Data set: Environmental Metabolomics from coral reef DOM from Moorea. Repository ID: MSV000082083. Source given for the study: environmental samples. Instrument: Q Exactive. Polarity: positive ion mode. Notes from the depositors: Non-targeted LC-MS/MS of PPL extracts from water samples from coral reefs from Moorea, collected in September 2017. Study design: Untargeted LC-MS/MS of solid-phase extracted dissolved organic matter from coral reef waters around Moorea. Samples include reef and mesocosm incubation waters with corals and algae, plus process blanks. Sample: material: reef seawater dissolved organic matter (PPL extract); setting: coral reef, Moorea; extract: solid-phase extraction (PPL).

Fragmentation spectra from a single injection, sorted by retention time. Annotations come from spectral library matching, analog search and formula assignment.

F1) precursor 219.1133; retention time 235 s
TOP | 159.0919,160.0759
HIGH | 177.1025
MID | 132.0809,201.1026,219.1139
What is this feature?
Main product ions: 201.1026 C12H13N2O+, 177.1025 C10H13N2O+, 160.0759 C10H10NO+, 159.0919 C10H11N2+, 132.0809 C9H10N+. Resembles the [M+H]+ spectrum of C5:0 Serotonin (CCCCC(=O)NCCc1c[nH]c2ccc(O)cc12, m/z 261.1598); the precursor differs by -C3H6. That gives C12H14N2O2 ([M+H]+).

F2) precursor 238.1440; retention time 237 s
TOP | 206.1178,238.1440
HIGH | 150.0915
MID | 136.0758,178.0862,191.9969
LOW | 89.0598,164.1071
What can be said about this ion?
Assigned ions: 206.1178 C12H16NO2+, 178.0862 C10H12NO2+, 164.1071 C10H14NO+, 150.0915 C9H12NO+, 136.0758 C8H10NO+. Composition C13H20NO3+; not identified further.

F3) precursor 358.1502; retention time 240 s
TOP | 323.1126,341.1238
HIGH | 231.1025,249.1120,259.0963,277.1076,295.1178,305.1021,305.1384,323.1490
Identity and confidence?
Fragment formulas: 341.1238 C16H21O8+, 323.1126 C16H19O7+, 305.1021 C16H17O6+. Composition C16H24NO8+; not identified further.

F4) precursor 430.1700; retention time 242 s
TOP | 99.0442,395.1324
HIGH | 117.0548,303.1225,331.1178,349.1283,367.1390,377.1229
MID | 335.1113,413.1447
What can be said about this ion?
Peaks explained: 377.1229 C19H21O8+, 367.1390 C18H23O8+, 349.1283 C18H21O7+, 331.1178 C18H19O6+, 117.0548 C5H9O3+, 99.0442 C5H7O2+. C19H28NO10+; most likely C19H24O10 as [M+NH4]+. No structure assigned.

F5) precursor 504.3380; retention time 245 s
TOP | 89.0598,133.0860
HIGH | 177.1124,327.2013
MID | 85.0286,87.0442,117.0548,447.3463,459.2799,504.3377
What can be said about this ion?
Fragment formulas: 327.2013 C14H31O8+, 133.0860 C6H13O3+, 89.0598 C4H9O2+. C22H50NO11+; most likely C22H46O11 as [M+NH4]+. No structure assigned.

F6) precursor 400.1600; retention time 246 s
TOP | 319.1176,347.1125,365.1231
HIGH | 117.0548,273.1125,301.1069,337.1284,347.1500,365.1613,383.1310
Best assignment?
Main product ions: 365.1231 C18H21O8+, 347.1125 C18H19O7+, 319.1176 C17H19O6+. C18H26NO9+; most likely C18H22O9 as [M+NH4]+. No structure assigned.

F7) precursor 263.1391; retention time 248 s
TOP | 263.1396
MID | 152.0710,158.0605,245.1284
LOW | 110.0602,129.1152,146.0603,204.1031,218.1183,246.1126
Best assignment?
Main product ions: 245.1284 C14H17N2O2+, 158.0605 C10H8NO+, 152.0710 C8H10NO2+. Best ion formula, uncertain: C14H19N2O3+.

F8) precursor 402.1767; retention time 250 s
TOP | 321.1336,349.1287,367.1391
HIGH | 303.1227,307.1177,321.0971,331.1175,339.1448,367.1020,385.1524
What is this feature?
C18H28NO9+; most likely C18H24O9 as [M+NH4]+. No structure assigned.

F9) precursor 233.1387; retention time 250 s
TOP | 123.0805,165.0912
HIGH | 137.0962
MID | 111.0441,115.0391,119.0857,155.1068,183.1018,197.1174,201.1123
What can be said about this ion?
Fragment formulas: 165.0912 C10H13O2+, 123.0805 C8H11O+. C11H21O5+; most likely C11H20O5 as [M+H]+. No structure assigned.

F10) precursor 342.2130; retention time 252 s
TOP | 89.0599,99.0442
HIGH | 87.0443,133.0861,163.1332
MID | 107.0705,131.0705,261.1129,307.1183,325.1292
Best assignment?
C14H32NO8+; most likely C14H28O8 as [M+NH4]+. No structure assigned.
Chance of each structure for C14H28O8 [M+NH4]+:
COC(=O)CCOCCOCCOCCOCCOCCO, p=0.23
something else, p=0.77

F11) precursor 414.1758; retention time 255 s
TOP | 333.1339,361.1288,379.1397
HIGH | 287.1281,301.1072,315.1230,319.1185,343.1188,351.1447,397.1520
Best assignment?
Peaks explained: 379.1397 C19H23O8+, 361.1288 C19H21O7+. Composition C19H28NO9+; not identified further.

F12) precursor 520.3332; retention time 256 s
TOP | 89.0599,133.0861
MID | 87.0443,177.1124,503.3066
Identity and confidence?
Fragments: 177.1124 C8H17O4+, 133.0861 C6H13O3+, 89.0599 C4H9O2+. Level 2: undecaethylene glycol | C22H46O12 | [M+NH4]+ | OCCOCCOCCOCCOCCOCCOCCOCCOCCOCCOCCO. Class: Organic oxygen compounds / Organooxygen compounds.
